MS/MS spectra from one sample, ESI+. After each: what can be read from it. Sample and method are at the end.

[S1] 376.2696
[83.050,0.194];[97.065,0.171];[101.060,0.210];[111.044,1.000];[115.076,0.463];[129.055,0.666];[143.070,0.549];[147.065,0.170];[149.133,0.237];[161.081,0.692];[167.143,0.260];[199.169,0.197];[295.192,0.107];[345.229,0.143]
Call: Ion C19H38NO6+, likely [M+NH4]+ of C19H34O6; structure open. Likely class: Fatty Acyls. Confidence 0.99. RT = 10.6 min.
Assigned peaks: 83.050 C5H7O+ | 97.065 C6H9O+ | 101.060 C5H9O2+ | 111.044 C6H7O2+ | 115.076 C6H11O2+ | 129.055 C6H9O3+ | 143.070 C7H11O3+ | 147.065 C6H11O4+ | 149.133 C11H17+ | 161.081 C7H13O4+ | 167.143 C11H19O+ | 199.169 C12H23O2+ | 295.192 C17H27O4+ | 345.229 C18H33O6+

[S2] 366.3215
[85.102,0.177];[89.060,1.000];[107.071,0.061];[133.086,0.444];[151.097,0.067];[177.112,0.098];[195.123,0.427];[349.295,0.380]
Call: Ion C19H44NO5+, likely [M+NH4]+ of C19H40O5; structure open. Likely class: Organooxygen compounds. Confidence 0.98. RT = 10.6 min.
Structure candidates for C19H40O5 [M+NH4]+, most likely first: 0.49 2-[2-[2-(2-undecoxyethoxy)ethoxy]ethoxy]ethanol, CCCCCCCCCCCOCCOCCOCCOCCO | 0.51 none of these
Assigned peaks: 85.102 C6H13+ | 107.071 C4H11O3+ | 151.097 C6H15O4+ | 195.123 C8H19O5+ | 349.295 C19H41O5+

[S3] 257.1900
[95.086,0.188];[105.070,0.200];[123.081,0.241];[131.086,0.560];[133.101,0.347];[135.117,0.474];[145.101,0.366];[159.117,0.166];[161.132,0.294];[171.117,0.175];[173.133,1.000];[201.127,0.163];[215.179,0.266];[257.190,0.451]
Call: Ion formula C18H25O+; adduct and structure open. Confidence 1.00. RT = 10.7 min.
Assigned peaks: 95.086 C7H11+ | 105.070 C8H9+ | 123.081 C8H11O+ | 131.086 C10H11+ | 133.101 C10H13+ | 135.117 C10H15+ | 145.101 C11H13+ | 159.117 C12H15+ | 161.132 C12H17+ | 171.117 C13H15+ | 173.133 C13H17+ | 201.127 C14H17O+ | 215.179 C16H23+ | 257.190 precursor

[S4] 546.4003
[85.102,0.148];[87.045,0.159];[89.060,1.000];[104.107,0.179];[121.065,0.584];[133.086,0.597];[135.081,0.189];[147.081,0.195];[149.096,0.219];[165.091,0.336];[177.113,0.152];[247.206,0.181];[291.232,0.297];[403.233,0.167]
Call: Ion formula C29H56NO8+; adduct and structure open. Confidence 1.00. RT = 10.7 min.
Assigned peaks: 85.102 C6H13+ | 87.045 C4H7O2+ | 121.065 C8H9O+ | 135.081 C9H11O+ | 147.081 C10H11O+ | 149.096 C10H13O+ | 165.091 C10H13O2+ | 247.206 C17H27O+ | 403.233 C20H35O8+

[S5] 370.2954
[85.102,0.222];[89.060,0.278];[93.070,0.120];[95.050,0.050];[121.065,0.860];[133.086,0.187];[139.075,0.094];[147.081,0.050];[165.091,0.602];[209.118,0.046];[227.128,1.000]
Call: Ion C21H40NO4+, likely [M+NH4]+ of C21H36O4; structure open. Likely class: Phenol ethers. Confidence 0.99. RT = 10.7 min.
Structure candidates for C21H36O4 [M+NH4]+, most likely first: 0.29 CCCCCCC(C)(C)c1ccc(OCCOCCOCCO)cc1 | 0.71 none of these
Assigned peaks: 85.102 C6H13+ | 93.070 C7H9+ | 95.050 C6H7O+ | 121.065 C8H9O+ | 139.075 C8H11O2+ | 147.081 C10H11O+ | 165.091 C10H13O2+ | 227.128 C12H19O4+

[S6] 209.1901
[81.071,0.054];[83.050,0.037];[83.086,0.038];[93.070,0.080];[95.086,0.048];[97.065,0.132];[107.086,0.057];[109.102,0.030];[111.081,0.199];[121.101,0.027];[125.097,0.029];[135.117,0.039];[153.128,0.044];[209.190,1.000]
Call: Ion formula C14H25O+; adduct and structure open. Confidence 1.00. RT = 10.7 min.
Assigned peaks: 81.071 C6H9+ | 83.050 C5H7O+ | 83.086 C6H11+ | 93.070 C7H9+ | 95.086 C7H11+ | 97.065 C6H9O+ | 107.086 C8H11+ | 109.102 C8H13+ | 111.081 C7H11O+ | 121.101 C9H13+ | 125.097 C8H13O+ | 135.117 C10H15+ | 153.128 C10H17O+ | 209.190 precursor

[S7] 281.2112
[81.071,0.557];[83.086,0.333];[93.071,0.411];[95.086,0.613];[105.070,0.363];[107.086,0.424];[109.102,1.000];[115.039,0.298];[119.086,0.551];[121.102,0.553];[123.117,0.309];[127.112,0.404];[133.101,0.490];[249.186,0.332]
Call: Ion formula C17H29O3+; adduct and structure open. Confidence 0.96. RT = 10.7 min.
Structure candidates for C17H28O3 [M+H]+, most likely first: 0.06 juvenile hormone II, CCC1(C)OC1CCC(C)=CCCC(C)=CC(=O)OC | 0.03 methyl 5-methoxypentadeca-6,8,11-trienoate, CCCC=CCC=CC=CC(CCCC(=O)OC)OC | 0.91 none of these
Assigned peaks: 81.071 C6H9+ | 83.086 C6H11+ | 93.071 C7H9+ | 95.086 C7H11+ | 105.070 C8H9+ | 107.086 C8H11+ | 109.102 C8H13+ | 115.039 C5H7O3+ | 119.086 C9H11+ | 121.102 C9H13+ | 123.117 C9H15+ | 127.112 C8H15O+ | 133.101 C10H13+ | 249.186 C16H25O2+

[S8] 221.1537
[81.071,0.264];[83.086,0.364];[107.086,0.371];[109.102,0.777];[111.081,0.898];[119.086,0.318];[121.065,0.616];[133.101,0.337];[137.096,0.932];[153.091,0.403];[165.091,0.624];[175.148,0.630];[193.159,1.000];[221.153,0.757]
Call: Ion formula C14H21O2+; adduct and structure open. Confidence 1.00. RT = 10.7 min.
Assigned peaks: 81.071 C6H9+ | 83.086 C6H11+ | 107.086 C8H11+ | 109.102 C8H13+ | 111.081 C7H11O+ | 119.086 C9H11+ | 121.065 C8H9O+ | 133.101 C10H13+ | 137.096 C9H13O+ | 153.091 C9H13O2+ | 165.091 C10H13O2+ | 175.148 C13H19+ | 193.159 C13H21O+ | 221.153 precursor

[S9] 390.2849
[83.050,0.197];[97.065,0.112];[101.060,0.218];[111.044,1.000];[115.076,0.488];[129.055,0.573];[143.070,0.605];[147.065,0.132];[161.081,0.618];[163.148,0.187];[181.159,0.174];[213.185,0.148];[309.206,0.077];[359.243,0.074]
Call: Ion C20H40NO6+, likely [M+NH4]+ of C20H36O6; structure open. Likely class: Fatty Acyls. Confidence 1.00. RT = 10.8 min.
Assigned peaks: 83.050 C5H7O+ | 97.065 C6H9O+ | 101.060 C5H9O2+ | 111.044 C6H7O2+ | 115.076 C6H11O2+ | 129.055 C6H9O3+ | 143.070 C7H11O3+ | 147.065 C6H11O4+ | 161.081 C7H13O4+ | 163.148 C12H19+ | 181.159 C12H21O+ | 213.185 C13H25O2+ | 309.206 C18H29O4+

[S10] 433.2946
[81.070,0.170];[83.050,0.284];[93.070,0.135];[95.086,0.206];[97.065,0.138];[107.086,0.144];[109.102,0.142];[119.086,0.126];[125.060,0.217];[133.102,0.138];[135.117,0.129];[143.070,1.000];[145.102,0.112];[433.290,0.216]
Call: Ion formula C26H41O5+; adduct and structure open. Confidence 1.00. RT = 10.8 min.
Assigned peaks: 81.070 C6H9+ | 83.050 C5H7O+ | 93.070 C7H9+ | 95.086 C7H11+ | 97.065 C6H9O+ | 107.086 C8H11+ | 109.102 C8H13+ | 119.086 C9H11+ | 125.060 C7H9O2+ | 133.102 C10H13+ | 135.117 C10H15+ | 143.070 C7H11O3+ | 145.102 C11H13+

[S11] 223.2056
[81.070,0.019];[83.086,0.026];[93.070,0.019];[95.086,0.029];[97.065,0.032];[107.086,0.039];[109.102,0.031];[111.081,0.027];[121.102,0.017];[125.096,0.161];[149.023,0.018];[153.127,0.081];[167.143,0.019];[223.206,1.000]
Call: Ion C15H27O+, likely [M+H]+ of C15H26O; structure open. Confidence 0.99. RT = 10.8 min.
Structure candidates for C15H26O [M+H]+, most likely first: 0.43 3-heptyl-5,5-dimethylcyclohex-2-en-1-one, CCCCCCCC1=CC(=O)CC(C)(C)C1 | 0.57 none of these
Assigned peaks: 81.070 C6H9+ | 83.086 C6H11+ | 93.070 C7H9+ | 95.086 C7H11+ | 97.065 C6H9O+ | 107.086 C8H11+ | 109.102 C8H13+ | 111.081 C7H11O+ | 121.102 C9H13+ | 125.096 C8H13O+ | 153.127 C10H17O+ | 167.143 C11H19O+ | 223.206 precursor

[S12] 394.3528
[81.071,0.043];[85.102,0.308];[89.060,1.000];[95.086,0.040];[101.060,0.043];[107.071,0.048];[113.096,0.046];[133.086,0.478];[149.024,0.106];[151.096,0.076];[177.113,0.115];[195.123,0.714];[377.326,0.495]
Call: Ion C21H48NO5+, likely [M+NH4]+ of C21H44O5; structure open. Confidence 0.92. RT = 10.9 min.
Structure candidates for C21H44O5 [M+NH4]+, most likely first: 0.13 2-[2-[2-(2-tridecoxyethoxy)ethoxy]ethoxy]ethanol, CCCCCCCCCCCCCOCCOCCOCCOCCO | 0.06 2-[2-[2-(2-tridecan-7-yloxyethoxy)ethoxy]ethoxy]ethanol, CCCCCCC(CCCCCC)OCCOCCOCCOCCO | 0.04 CCCCCCCCCCCC(C)OCCOCCOCCOCCO (in silico) | 0.77 none of these
Assigned peaks: 81.071 C6H9+ | 85.102 C6H13+ | 95.086 C7H11+ | 101.060 C5H9O2+ | 107.071 C4H11O3+ | 113.096 C7H13O+ | 151.096 C6H15O4+ | 195.123 C8H19O5+

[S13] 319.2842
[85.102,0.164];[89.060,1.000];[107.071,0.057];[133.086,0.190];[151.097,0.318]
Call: [M+H]+ of Triethylene Glycol Monododecyl Ether (C18H38O4); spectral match. CCCCCCCCCCCCOCCOCCOCCO Chain isomers are possible. RT = 10.9 min.
Assigned peaks: 85.102 C6H13+ | 107.071 C4H11O3+ | 151.097 C6H15O4+

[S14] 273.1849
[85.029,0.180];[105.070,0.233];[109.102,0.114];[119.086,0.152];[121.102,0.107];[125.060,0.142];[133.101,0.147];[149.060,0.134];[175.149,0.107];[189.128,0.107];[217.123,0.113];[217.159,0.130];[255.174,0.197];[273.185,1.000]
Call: Ion formula C18H25O2+; adduct and structure open. Confidence 0.97. RT = 10.9 min.
Assigned peaks: 85.029 C4H5O2+ | 105.070 C8H9+ | 109.102 C8H13+ | 119.086 C9H11+ | 121.102 C9H13+ | 125.060 C7H9O2+ | 133.101 C10H13+ | 149.060 C9H9O2+ | 175.149 C13H19+ | 189.128 C13H17O+ | 217.123 C14H17O2+ | 217.159 C15H21O+ | 255.174 C18H23O+ | 273.185 precursor

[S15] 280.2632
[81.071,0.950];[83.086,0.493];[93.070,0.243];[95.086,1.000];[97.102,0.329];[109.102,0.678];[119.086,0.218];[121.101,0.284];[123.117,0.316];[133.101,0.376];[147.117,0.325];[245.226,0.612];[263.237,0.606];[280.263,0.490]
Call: Ion formula C18H34NO+; adduct and structure open. Likely class: Fatty Acyls. Confidence 0.99. RT = 11.0 min.
Assigned peaks: 81.071 C6H9+ | 83.086 C6H11+ | 93.070 C7H9+ | 95.086 C7H11+ | 97.102 C7H13+ | 109.102 C8H13+ | 119.086 C9H11+ | 121.101 C9H13+ | 123.117 C9H15+ | 133.101 C10H13+ | 147.117 C11H15+ | 245.226 C18H29+ | 280.263 precursor

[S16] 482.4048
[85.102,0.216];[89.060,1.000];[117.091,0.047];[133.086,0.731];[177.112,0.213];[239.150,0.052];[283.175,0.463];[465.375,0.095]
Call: Ion C25H56NO7+, likely [M+NH4]+ of C25H52O7; structure open. Likely class: Organooxygen compounds. Confidence 0.98. RT = 11.0 min.
Structure candidates for C25H52O7 [M+NH4]+, most likely first: 0.30 CCCCCCCCCCCCCOCCOCCOCCOCCOCCOCCO | 0.09 CC(C)CCCCCCCCCCOCCOCCOCCOCCOCCOCCO | 0.61 none of these
Assigned peaks: 85.102 C6H13+ | 117.091 C6H13O2+ | 239.150 C10H23O6+ | 283.175 C12H27O7+

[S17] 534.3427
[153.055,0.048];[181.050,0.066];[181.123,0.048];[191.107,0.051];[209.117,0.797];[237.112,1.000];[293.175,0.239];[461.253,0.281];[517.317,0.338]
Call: Ion C30H48NO7+, likely [M+NH4]+ of C30H44O7; structure open. Confidence 0.93. RT = 11.0 min.
Assigned peaks: 153.055 C8H9O3+ | 181.050 C9H9O4+ | 181.123 C11H17O2+ | 191.107 C12H15O2+ | 209.117 C12H17O3+ | 237.112 C13H17O4+ | 293.175 C17H25O4+ | 517.317 C30H45O7+

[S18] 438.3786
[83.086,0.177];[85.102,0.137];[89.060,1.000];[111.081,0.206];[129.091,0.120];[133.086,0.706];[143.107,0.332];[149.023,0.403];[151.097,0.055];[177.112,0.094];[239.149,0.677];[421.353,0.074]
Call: Ion C23H52NO6+, likely [M+NH4]+ of C23H48O6; structure open. Likely class: Organooxygen compounds. Confidence 0.97. RT = 11.0 min.
Structure candidates for C23H48O6 [M+NH4]+, most likely first: 0.27 2-[2-[2-[2-(2-tridecoxyethoxy)ethoxy]ethoxy]ethoxy]ethanol, CCCCCCCCCCCCCOCCOCCOCCOCCOCCO | 0.73 none of these
Assigned peaks: 83.086 C6H11+ | 85.102 C6H13+ | 111.081 C7H11O+ | 129.091 C7H13O2+ | 143.107 C8H15O2+ | 151.097 C6H15O4+ | 239.149 C10H23O6+ | 421.353 C23H49O6+

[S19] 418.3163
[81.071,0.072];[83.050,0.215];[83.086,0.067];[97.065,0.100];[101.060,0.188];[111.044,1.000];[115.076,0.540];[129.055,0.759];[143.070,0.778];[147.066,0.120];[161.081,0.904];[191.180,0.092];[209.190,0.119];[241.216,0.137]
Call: Ion C22H44NO6+, likely [M+NH4]+ of C22H40O6; structure open. Likely class: Fatty Acyls. Confidence 1.00. RT = 11.1 min.
Assigned peaks: 81.071 C6H9+ | 83.050 C5H7O+ | 83.086 C6H11+ | 97.065 C6H9O+ | 101.060 C5H9O2+ | 111.044 C6H7O2+ | 115.076 C6H11O2+ | 129.055 C6H9O3+ | 143.070 C7H11O3+ | 147.066 C6H11O4+ | 161.081 C7H13O4+ | 191.180 C14H23+ | 209.190 C14H25O+ | 241.216 C15H29O2+

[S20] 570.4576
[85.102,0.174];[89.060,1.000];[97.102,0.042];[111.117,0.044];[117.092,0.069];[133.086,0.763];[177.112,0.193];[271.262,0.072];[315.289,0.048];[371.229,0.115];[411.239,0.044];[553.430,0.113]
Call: Level 3: related to the [M+NH4]+ ion of Polidocanol, CCCCCCCCCCCCOCCOCCOCCOCCOCCOCCOCCOCCOCCO, with -CH2O (-30.0106 Da). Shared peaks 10, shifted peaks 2. Ion C29H64NO9+, neutral C29H60O9. The link is tentative. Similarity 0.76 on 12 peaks. RT = 11.1 min.
Assigned peaks: 85.102 C6H13+ | 89.060 C4H9O2+ | 97.102 C7H13+ | 111.117 C8H15+ | 117.092 C6H13O2+ | 133.086 C6H13O3+ | 177.112 C8H17O4+ | 371.229 C16H35O9+

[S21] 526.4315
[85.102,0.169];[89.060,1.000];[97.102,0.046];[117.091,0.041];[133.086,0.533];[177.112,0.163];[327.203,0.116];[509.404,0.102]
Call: Ion C27H60NO8+, likely [M+NH4]+ of C27H56O8; structure open. Likely class: Organooxygen compounds. Confidence 0.96. RT = 11.1 min.
Structure candidates for C27H56O8 [M+NH4]+, most likely first: 0.19 CCCCCCCCCCCCCOCCOCCOCCOCCOCCOCCOCCO | 0.10 CCCCCCCCCCCC(C)OCCOCCOCCOCCOCCOCCOCCO (in silico) | 0.71 none of these
Assigned peaks: 85.102 C6H13+ | 97.102 C7H13+ | 117.091 C6H13O2+ | 327.203 C14H31O8+

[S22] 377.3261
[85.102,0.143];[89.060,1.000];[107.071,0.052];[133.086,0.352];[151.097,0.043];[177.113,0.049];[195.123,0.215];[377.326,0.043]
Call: Ion formula C21H45O5+; adduct and structure open. Likely class: Organooxygen compounds. Confidence 1.00. RT = 11.1 min.
Assigned peaks: 85.102 C6H13+ | 107.071 C4H11O3+ | 151.097 C6H15O4+ | 195.123 C8H19O5+ | 377.326 precursor

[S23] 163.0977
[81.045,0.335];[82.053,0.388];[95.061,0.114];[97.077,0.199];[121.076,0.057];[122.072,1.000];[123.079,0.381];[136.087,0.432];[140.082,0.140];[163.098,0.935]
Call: Ion formula C8H11N4+; adduct and structure open. Confidence 1.00. RT = 11.1 min.
Assigned peaks: 81.045 C4H5N2+ | 95.061 C5H7N2+ | 97.077 C5H9N2+ | 121.076 C7H9N2+ | 122.072 C6H8N3+ | 123.079 C6H9N3+• | 136.087 C7H10N3+ | 163.098 precursor

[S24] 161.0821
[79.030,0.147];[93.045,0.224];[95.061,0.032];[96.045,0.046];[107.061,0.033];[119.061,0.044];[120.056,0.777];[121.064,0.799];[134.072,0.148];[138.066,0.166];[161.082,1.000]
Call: Ion formula C8H9N4+; adduct and structure open. Confidence 1.00. RT = 11.1 min.
Assigned peaks: 79.030 C4H3N2+ | 93.045 C5H5N2+ | 95.061 C5H7N2+ | 107.061 C6H7N2+ | 119.061 C7H7N2+ | 120.056 C6H6N3+ | 121.064 C6H7N3+• | 134.072 C7H8N3+ | 161.082 precursor

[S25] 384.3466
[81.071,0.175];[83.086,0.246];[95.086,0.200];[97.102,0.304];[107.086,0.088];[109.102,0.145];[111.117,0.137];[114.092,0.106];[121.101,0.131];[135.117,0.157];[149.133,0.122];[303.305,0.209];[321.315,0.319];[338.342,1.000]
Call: Ion C23H46NO3+, likely [M+H]+ of C23H45NO3; structure open. Confidence 0.98. RT = 11.5 min.
Structure candidates for C23H45NO3 [M+H]+, most likely first: 0.14 23-amino-23-oxotricosanoic acid, NC(=O)CCCCCCCCCCCCCCCCCCCCCC(=O)O | 0.86 none of these
Assigned peaks: 81.071 C6H9+ | 83.086 C6H11+ | 95.086 C7H11+ | 97.102 C7H13+ | 107.086 C8H11+ | 109.102 C8H13+ | 111.117 C8H15+ | 114.092 C6H12NO+ | 121.101 C9H13+ | 135.117 C10H15+ | 149.133 C11H17+ | 303.305 C22H39+ | 321.315 C22H41O+ | 338.342 C22H44NO+

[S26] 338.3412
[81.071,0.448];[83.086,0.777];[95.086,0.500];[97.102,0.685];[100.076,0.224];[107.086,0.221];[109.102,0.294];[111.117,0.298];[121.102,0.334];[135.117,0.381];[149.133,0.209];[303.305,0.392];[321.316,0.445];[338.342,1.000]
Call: Ion formula C22H44NO+; adduct and structure open. Likely class: Fatty Acyls. Confidence 1.00. RT = 11.5 min.
Assigned peaks: 81.071 C6H9+ | 83.086 C6H11+ | 95.086 C7H11+ | 97.102 C7H13+ | 100.076 C5H10NO+ | 107.086 C8H11+ | 109.102 C8H13+ | 111.117 C8H15+ | 121.102 C9H13+ | 135.117 C10H15+ | 149.133 C11H17+ | 303.305 C22H39+ | 321.316 C22H41O+ | 338.342 precursor

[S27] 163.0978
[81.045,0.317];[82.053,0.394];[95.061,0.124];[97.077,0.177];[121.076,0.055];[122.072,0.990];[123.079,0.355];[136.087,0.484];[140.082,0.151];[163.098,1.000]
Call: Ion formula C8H11N4+; adduct and structure open. Confidence 1.00. RT = 11.5 min.
Assigned peaks: 81.045 C4H5N2+ | 95.061 C5H7N2+ | 97.077 C5H9N2+ | 121.076 C7H9N2+ | 122.072 C6H8N3+ | 123.079 C6H9N3+• | 136.087 C7H10N3+ | 163.098 precursor

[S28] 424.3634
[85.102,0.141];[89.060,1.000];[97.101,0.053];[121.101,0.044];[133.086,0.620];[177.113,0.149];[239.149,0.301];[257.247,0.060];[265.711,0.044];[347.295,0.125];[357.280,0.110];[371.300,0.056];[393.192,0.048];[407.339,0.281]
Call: Laureth-5, CCCCCCCCCCCCOCCOCCOCCOCCOCCO or a close isomer (C22H46O6, [M+NH4]+). Likely class: Organooxygen compounds. Confidence 0.92. RT = 11.5 min.
Structure candidates for C22H46O6 [M+NH4]+, most likely first: 0.40 Laureth-5, CCCCCCCCCCCCOCCOCCOCCOCCOCCO | 0.60 none of these
Assigned peaks: 85.102 C6H13+ | 97.101 C7H13+ | 121.101 C9H13+ | 239.149 C10H23O6+ | 407.339 C22H47O6+

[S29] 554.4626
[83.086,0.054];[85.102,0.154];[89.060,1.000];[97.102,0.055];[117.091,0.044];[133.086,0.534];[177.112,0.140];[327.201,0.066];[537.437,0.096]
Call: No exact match. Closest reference: Polidocanol, CCCCCCCCCCCCOCCOCCOCCOCCOCCOCCOCCOCCOCCO ([M+NH4]+ 600.4681), shifted by -46.0055 (-CH2O2). (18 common, 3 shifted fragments) Ion C29H64NO8+, neutral C29H60O8. Treat the relationship as a lead only. RT = 11.5 min.
Assigned peaks: 83.086 C6H11+ | 85.102 C6H13+ | 97.102 C7H13+ | 117.091 C6H13O2+ | 327.201 C14H31O8+ | 537.437 C29H61O8+

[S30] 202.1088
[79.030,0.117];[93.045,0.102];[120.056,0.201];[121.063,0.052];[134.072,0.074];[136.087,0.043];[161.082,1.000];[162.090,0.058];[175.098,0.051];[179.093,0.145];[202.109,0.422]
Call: Ion formula C10H12N5+; adduct and structure open. Confidence 0.99. RT = 11.6 min.
Assigned peaks: 79.030 C4H3N2+ | 93.045 C5H5N2+ | 120.056 C6H6N3+ | 134.072 C7H8N3+ | 136.087 C7H10N3+ | 161.082 C8H9N4+ | 175.098 C9H11N4+ | 202.109 precursor

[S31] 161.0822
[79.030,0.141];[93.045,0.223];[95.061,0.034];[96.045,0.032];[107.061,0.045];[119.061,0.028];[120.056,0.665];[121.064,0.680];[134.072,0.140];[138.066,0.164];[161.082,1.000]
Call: Ion formula C8H9N4+; adduct and structure open. Confidence 1.00. RT = 11.6 min.
Assigned peaks: 79.030 C4H3N2+ | 93.045 C5H5N2+ | 95.061 C5H7N2+ | 107.061 C6H7N2+ | 119.061 C7H7N2+ | 120.056 C6H6N3+ | 121.064 C6H7N3+• | 134.072 C7H8N3+ | 161.082 precursor

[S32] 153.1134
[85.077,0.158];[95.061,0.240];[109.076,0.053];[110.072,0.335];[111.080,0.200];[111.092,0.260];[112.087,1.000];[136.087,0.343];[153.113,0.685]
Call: Ion formula C7H13N4+; adduct and structure open. Confidence 1.00. RT = 11.6 min.
Assigned peaks: 85.077 C4H9N2+ | 95.061 C5H7N2+ | 109.076 C6H9N2+ | 110.072 C5H8N3+ | 111.092 C6H11N2+ | 112.087 C5H10N3+ | 136.087 C7H10N3+ | 153.113 precursor

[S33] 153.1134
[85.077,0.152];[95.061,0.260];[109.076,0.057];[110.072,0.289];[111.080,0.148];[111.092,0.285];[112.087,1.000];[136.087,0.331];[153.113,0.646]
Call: Ion formula C7H13N4+; adduct and structure open. Confidence 1.00. RT = 12.1 min.
Assigned peaks: 85.077 C4H9N2+ | 95.061 C5H7N2+ | 109.076 C6H9N2+ | 110.072 C5H8N3+ | 111.092 C6H11N2+ | 112.087 C5H10N3+ | 136.087 C7H10N3+ | 153.113 precursor

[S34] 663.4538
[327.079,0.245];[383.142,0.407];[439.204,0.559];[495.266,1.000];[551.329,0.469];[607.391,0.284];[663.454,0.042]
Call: Tris(2,4-di-tert-butylphenyl)phosphate, C42H63O4P, [M+H]+, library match (level 2). SMILES CC(C)(C)c1ccc(OP(=O)(Oc2ccc(C(C)(C)C)cc2C(C)(C)C)Oc2ccc(C(C)(C)C)cc2C(C)(C)C)c(C(C)(C)C)c1. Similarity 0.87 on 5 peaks. RT = 12.4 min.
Assigned peaks: 383.142 C22H24O4P+ | 439.204 C26H32O4P+ | 495.266 C30H40O4P+ | 551.329 C34H48O4P+ | 607.391 C38H56O4P+ | 663.454 precursor

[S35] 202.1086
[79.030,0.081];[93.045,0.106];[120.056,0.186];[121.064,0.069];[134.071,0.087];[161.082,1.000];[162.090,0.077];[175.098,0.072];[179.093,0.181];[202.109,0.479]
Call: Ion formula C10H12N5+; adduct and structure open. Confidence 0.99. RT = 12.6 min.
Assigned peaks: 79.030 C4H3N2+ | 93.045 C5H5N2+ | 120.056 C6H6N3+ | 134.071 C7H8N3+ | 161.082 C8H9N4+ | 175.098 C9H11N4+ | 202.109 precursor

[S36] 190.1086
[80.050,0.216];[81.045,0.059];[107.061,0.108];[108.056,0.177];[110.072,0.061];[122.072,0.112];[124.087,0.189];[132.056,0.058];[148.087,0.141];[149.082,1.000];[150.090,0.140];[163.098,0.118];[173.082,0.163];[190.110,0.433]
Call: Ion formula C9H12N5+; adduct and structure open. Confidence 0.99. RT = 12.7 min.
Assigned peaks: 80.050 C5H6N+ | 81.045 C4H5N2+ | 107.061 C6H7N2+ | 108.056 C5H6N3+ | 110.072 C5H8N3+ | 122.072 C6H8N3+ | 124.087 C6H10N3+ | 132.056 C7H6N3+ | 148.087 C8H10N3+ | 149.082 C7H9N4+ | 150.090 C7H10N4+• | 163.098 C8H11N4+ | 173.082 C9H9N4+ | 190.110 precursor

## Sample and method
Source given for the study: environmental samples
Acquired on: Q Exactive
Sample: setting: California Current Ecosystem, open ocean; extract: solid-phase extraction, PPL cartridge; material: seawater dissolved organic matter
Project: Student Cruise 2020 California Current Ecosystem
Keywords: DOM, Ocean, CCE
Accession: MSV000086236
